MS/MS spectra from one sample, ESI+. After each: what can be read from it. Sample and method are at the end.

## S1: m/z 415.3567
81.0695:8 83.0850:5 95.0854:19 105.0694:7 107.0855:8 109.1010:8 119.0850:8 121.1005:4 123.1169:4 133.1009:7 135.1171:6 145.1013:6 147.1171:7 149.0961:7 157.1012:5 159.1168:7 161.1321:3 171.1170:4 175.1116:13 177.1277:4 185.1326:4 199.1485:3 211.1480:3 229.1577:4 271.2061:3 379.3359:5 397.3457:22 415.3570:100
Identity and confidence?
Ion C28H47O2+, likely [M+H]+ of C28H46O2; structure open. Likely class: Steroids and steroid derivatives. Estimated probability 0.81. Retention 18.5 min.
Structure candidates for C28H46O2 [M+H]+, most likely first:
7-Ketocampesterol, CC(C)C(C)CCC(C)C1CCC2C3C(=O)C=C4CC(O)CCC4(C)C3CCC12C: 12%
CC(C)C(C)CCC(C)C1CCC2C3C(C=O)=C4CC(O)CCC4(C)C3CCC12C: 10%
5a-Campestan-3,6-dion, CC(C)C(C)CCC(C)C1CCC2C3CC(=O)C4CC(=O)CCC4(C)C3CCC12C: 4%
CCC(CCCC1CCC2C3C(=O)C=C4CC(O)CCC4(C)C3CCC12C)C(C)C: 4%
CC(CCCC(C)(C)C)C1CCC2C3C(=O)C=C4CC(O)CCC4(C)C3CCC12C: 3%
something else: 67%
Peaks:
m/z 415.3570 precursor
m/z 397.3457 C28H45O+
m/z 379.3359 C28H43+
m/z 271.2061 C19H27O+
m/z 229.1577 C16H21O+
m/z 211.1480 C16H19+
m/z 199.1485 C15H19+
m/z 185.1326 C14H17+
m/z 177.1277 C12H17O+
m/z 175.1116 C12H15O+
m/z 171.1170 C13H15+
m/z 161.1321 C12H17+
m/z 159.1168 C12H15+
m/z 157.1012 C12H13+
m/z 149.0961 C10H13O+
m/z 147.1171 C11H15+
m/z 145.1013 C11H13+
m/z 135.1171 C10H15+
m/z 133.1009 C10H13+
m/z 123.1169 C9H15+
m/z 121.1005 C9H13+
m/z 119.0850 C9H11+
m/z 109.1010 C8H13+
m/z 107.0855 C8H11+
m/z 105.0694 C8H9+
m/z 95.0854 C7H11+
m/z 83.0850 C6H11+
m/z 81.0695 C6H9+

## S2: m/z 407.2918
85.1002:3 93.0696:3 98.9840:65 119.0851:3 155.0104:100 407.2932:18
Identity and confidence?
Ion C21H44O5P+, likely [M+H]+ of C21H43O5P; structure open. Likely class: Organic phosphoric acids and derivatives. Estimated probability 0.93. Retention 17.9 min.
Structure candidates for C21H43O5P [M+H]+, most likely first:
CCCCCCCCCCCCCCCCCCOCC1COP(=O)(O)O1: 13%
CCCCCCCCCCCCCCCCCCOP1(=O)OCC(CO)O1 (in silico): 5%
something else: 82%
Peaks:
m/z 407.2932 precursor
m/z 155.0104 C3H8O5P+
m/z 98.9840 H4O4P+

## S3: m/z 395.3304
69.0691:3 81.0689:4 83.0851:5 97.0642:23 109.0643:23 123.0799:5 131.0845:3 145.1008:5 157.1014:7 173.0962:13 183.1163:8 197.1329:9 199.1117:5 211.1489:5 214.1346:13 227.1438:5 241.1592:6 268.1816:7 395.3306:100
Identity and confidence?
Ion formula C28H43O+; adduct and structure open. Likely class: Steroids and steroid derivatives. Estimated probability 0.98. Retention 20.6 min.
Peaks:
m/z 395.3306 precursor
m/z 268.1816 C19H24O+•
m/z 241.1592 C17H21O+
m/z 227.1438 C16H19O+
m/z 214.1346 C15H18O+•
m/z 211.1489 C16H19+
m/z 199.1117 C14H15O+
m/z 197.1329 C15H17+
m/z 183.1163 C14H15+
m/z 173.0962 C12H13O+
m/z 157.1014 C12H13+
m/z 145.1008 C11H13+
m/z 131.0845 C10H11+
m/z 123.0799 C8H11O+
m/z 109.0643 C7H9O+
m/z 97.0642 C6H9O+
m/z 83.0851 C6H11+
m/z 81.0689 C6H9+
m/z 69.0691 C5H9+

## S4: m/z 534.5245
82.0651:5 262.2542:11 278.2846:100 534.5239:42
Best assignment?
Ion formula C35H68NO2+; adduct and structure open. Estimated probability 0.95. Retention 22.9 min.
Peaks:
m/z 534.5239 precursor
m/z 278.2846 C19H36N+
m/z 262.2542 C18H32N+
m/z 82.0651 C5H8N+

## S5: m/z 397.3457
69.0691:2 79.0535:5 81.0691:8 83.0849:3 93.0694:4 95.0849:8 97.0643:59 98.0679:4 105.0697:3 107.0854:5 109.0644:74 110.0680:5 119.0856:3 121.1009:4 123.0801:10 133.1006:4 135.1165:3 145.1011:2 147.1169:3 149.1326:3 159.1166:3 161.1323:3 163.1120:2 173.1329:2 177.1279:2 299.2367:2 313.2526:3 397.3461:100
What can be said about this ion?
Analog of Brassicasterol (CC(C)C(C)C=CC(C)C1CCC2C3CC=C4CC(O)CCC4(C)C3CCC12C); mass difference -2.0157, -H2. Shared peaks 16, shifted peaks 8. Likely C28H44O, observed as [M+H]+. Probably two fewer hydrogens (one more ring or double bond); the site is not known. The scaffold is a hypothesis. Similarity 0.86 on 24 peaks. Retention 20.4 min.
Peaks:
m/z 397.3461 precursor
m/z 177.1279 C12H17O+
m/z 163.1120 C11H15O+
m/z 161.1323 C12H17+
m/z 159.1166 C12H15+
m/z 149.1326 C11H17+
m/z 147.1169 C11H15+
m/z 145.1011 C11H13+
m/z 135.1165 C10H15+
m/z 133.1006 C10H13+
m/z 123.0801 C8H11O+
m/z 121.1009 C9H13+
m/z 119.0856 C9H11+
m/z 109.0644 C7H9O+
m/z 107.0854 C8H11+
m/z 105.0697 C8H9+
m/z 97.0643 C6H9O+
m/z 95.0849 C7H11+
m/z 93.0694 C7H9+
m/z 83.0849 C6H11+
m/z 81.0691 C6H9+
m/z 79.0535 C6H7+
m/z 69.0691 C5H9+

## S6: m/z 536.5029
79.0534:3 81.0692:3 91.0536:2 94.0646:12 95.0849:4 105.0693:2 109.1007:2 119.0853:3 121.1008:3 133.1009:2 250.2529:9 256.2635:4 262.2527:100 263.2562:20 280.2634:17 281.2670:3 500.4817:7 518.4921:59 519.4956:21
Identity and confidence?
Ion C34H66NO3+, likely [M+H]+ of C34H65NO3; structure open. Likely class: Sphingolipids. Estimated probability 0.98. Retention 21.5 min.
Peaks:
m/z 518.4921 C34H64NO2+
m/z 500.4817 C34H62NO+
m/z 280.2634 C18H34NO+
m/z 262.2527 C18H32N+
m/z 256.2635 C16H34NO+
m/z 250.2529 C17H32N+
m/z 94.0646 C6H8N+

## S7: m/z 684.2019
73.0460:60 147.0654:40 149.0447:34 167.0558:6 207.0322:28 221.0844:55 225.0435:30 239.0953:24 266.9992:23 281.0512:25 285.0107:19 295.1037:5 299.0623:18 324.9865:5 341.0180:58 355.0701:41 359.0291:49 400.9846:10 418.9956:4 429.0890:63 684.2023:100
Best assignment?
Unassigned. Retention 20.3 min.

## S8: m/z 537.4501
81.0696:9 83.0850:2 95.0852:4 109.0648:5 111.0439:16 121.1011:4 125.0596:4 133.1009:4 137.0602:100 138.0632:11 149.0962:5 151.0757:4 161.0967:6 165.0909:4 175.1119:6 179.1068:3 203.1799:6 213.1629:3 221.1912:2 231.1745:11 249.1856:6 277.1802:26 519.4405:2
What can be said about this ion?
C33H61O5+ fits the precursor and fragments; [M+H]+ of C33H60O5. Structure not assigned. Retention 21.2 min.
Peaks:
m/z 277.1802 C17H25O3+
m/z 249.1856 C16H25O2+
m/z 231.1745 C16H23O+
m/z 203.1799 C15H23+
m/z 175.1119 C12H15O+
m/z 161.0967 C11H13O+
m/z 149.0962 C10H13O+
m/z 137.0602 C8H9O2+
m/z 111.0439 C6H7O2+
m/z 109.0648 C7H9O+
m/z 81.0696 C6H9+

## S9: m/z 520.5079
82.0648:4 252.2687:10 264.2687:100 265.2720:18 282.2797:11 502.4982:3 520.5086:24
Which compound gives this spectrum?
Ion formula C34H66NO2+; adduct and structure open. Likely class: Sphingolipids. Estimated probability 1.00. Retention 22.3 min.
Peaks:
m/z 520.5086 precursor
m/z 282.2797 C18H36NO+
m/z 264.2687 C18H34N+
m/z 252.2687 C17H34N+

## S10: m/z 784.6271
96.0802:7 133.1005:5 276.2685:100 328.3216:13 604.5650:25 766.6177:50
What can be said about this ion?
Ion C45H86NO9+, likely [M+H]+ of C45H85NO9; structure open. Likely class: Sphingolipids. Estimated probability 0.92. Retention 22.2 min.
Peaks:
m/z 766.6177 C45H84NO8+
m/z 604.5650 C39H74NO3+
m/z 328.3216 C20H42NO2+
m/z 276.2685 C19H34N+
m/z 133.1005 C10H13+
m/z 96.0802 C6H10N+

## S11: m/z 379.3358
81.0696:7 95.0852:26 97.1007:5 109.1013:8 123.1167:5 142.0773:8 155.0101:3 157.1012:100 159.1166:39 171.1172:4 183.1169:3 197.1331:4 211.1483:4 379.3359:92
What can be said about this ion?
Ion formula probably C28H43+. Estimated probability 0.77. Retention 18.4 min.
Peaks:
m/z 379.3359 precursor
m/z 197.1331 C15H17+
m/z 171.1172 C13H15+
m/z 159.1166 C12H15+
m/z 157.1012 C12H13+
m/z 123.1167 C9H15+
m/z 109.1013 C8H13+
m/z 97.1007 C7H13+
m/z 95.0852 C7H11+
m/z 81.0696 C6H9+

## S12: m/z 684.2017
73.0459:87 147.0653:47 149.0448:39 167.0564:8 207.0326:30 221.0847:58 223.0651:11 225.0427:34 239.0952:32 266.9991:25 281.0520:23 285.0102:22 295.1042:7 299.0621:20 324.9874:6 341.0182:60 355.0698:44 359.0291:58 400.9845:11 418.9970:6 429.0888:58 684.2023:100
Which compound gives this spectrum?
No annotation. Retention 20.5 min.

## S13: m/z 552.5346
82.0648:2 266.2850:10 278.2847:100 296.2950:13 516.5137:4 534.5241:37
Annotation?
Ion C35H70NO3+, likely [M+H]+ of C35H69NO3; structure open. Likely class: Sphingolipids. Estimated probability 0.99. Retention 22.9 min.
Peaks:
m/z 534.5241 C35H68NO2+
m/z 516.5137 C35H66NO+
m/z 296.2950 C19H38NO+
m/z 278.2847 C19H36N+
m/z 266.2850 C18H36N+

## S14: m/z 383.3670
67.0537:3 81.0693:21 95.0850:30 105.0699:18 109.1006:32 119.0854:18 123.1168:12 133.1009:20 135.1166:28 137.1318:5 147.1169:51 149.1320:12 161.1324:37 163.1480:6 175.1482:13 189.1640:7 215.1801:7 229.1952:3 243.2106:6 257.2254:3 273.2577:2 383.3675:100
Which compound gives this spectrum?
Ion formula C28H47+; adduct and structure open. Likely class: Steroids and steroid derivatives. Estimated probability 1.00. Retention 22.0 min.
Peaks:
m/z 383.3675 precursor
m/z 273.2577 C20H33+
m/z 257.2254 C19H29+
m/z 243.2106 C18H27+
m/z 229.1952 C17H25+
m/z 215.1801 C16H23+
m/z 189.1640 C14H21+
m/z 175.1482 C13H19+
m/z 163.1480 C12H19+
m/z 161.1324 C12H17+
m/z 149.1320 C11H17+
m/z 147.1169 C11H15+
m/z 137.1318 C10H17+
m/z 135.1166 C10H15+
m/z 133.1009 C10H13+
m/z 123.1168 C9H15+
m/z 119.0854 C9H11+
m/z 109.1006 C8H13+
m/z 105.0699 C8H9+
m/z 95.0850 C7H11+
m/z 81.0693 C6H9+
m/z 67.0537 C5H7+

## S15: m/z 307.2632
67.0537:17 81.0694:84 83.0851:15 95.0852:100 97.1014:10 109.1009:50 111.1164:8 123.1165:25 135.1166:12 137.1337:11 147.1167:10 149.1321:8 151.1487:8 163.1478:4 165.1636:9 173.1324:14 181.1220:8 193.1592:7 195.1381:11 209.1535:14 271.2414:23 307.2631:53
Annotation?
Ion C20H35O2+, likely [M+H]+ of C20H34O2; structure open. Estimated probability 0.80. Retention 17.2 min.
Peaks:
m/z 307.2631 precursor
m/z 271.2414 C20H31+
m/z 209.1535 C13H21O2+
m/z 195.1381 C12H19O2+
m/z 193.1592 C13H21O+
m/z 181.1220 C11H17O2+
m/z 165.1636 C12H21+
m/z 151.1487 C11H19+
m/z 149.1321 C11H17+
m/z 147.1167 C11H15+
m/z 135.1166 C10H15+
m/z 123.1165 C9H15+
m/z 111.1164 C8H15+
m/z 109.1009 C8H13+
m/z 97.1014 C7H13+
m/z 95.0852 C7H11+
m/z 83.0851 C6H11+
m/z 81.0694 C6H9+
m/z 67.0537 C5H7+

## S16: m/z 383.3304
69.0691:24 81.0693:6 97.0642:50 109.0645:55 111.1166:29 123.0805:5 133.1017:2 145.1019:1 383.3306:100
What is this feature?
Ion formula C27H43O+; adduct and structure open. Likely class: Steroids and steroid derivatives. Estimated probability 1.00. Retention 20.4 min.
Peaks:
m/z 383.3306 precursor
m/z 123.0805 C8H11O+
m/z 111.1166 C8H15+
m/z 109.0645 C7H9O+
m/z 97.0642 C6H9O+
m/z 81.0693 C6H9+
m/z 69.0691 C5H9+

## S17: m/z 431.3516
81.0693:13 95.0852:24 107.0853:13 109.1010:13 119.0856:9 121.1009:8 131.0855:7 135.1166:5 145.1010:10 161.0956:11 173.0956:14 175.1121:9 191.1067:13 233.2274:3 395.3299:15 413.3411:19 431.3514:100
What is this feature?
Ion formula C28H47O3+; adduct and structure open. Likely class: Steroids and steroid derivatives. Estimated probability 1.00. Retention 18.4 min.
Peaks:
m/z 431.3514 precursor
m/z 413.3411 C28H45O2+
m/z 395.3299 C28H43O+
m/z 233.2274 C17H29+
m/z 191.1067 C12H15O2+
m/z 175.1121 C12H15O+
m/z 173.0956 C12H13O+
m/z 161.0956 C11H13O+
m/z 145.1010 C11H13+
m/z 135.1166 C10H15+
m/z 131.0855 C10H11+
m/z 121.1009 C9H13+
m/z 119.0856 C9H11+
m/z 109.1010 C8H13+
m/z 107.0853 C8H11+
m/z 95.0852 C7H11+
m/z 81.0693 C6H9+

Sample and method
Organism or sample type: Montastraea cavernosa
Acquired on: impact II
Preparation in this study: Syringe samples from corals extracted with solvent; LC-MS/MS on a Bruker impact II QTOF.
Material: coral syringe sample
Project: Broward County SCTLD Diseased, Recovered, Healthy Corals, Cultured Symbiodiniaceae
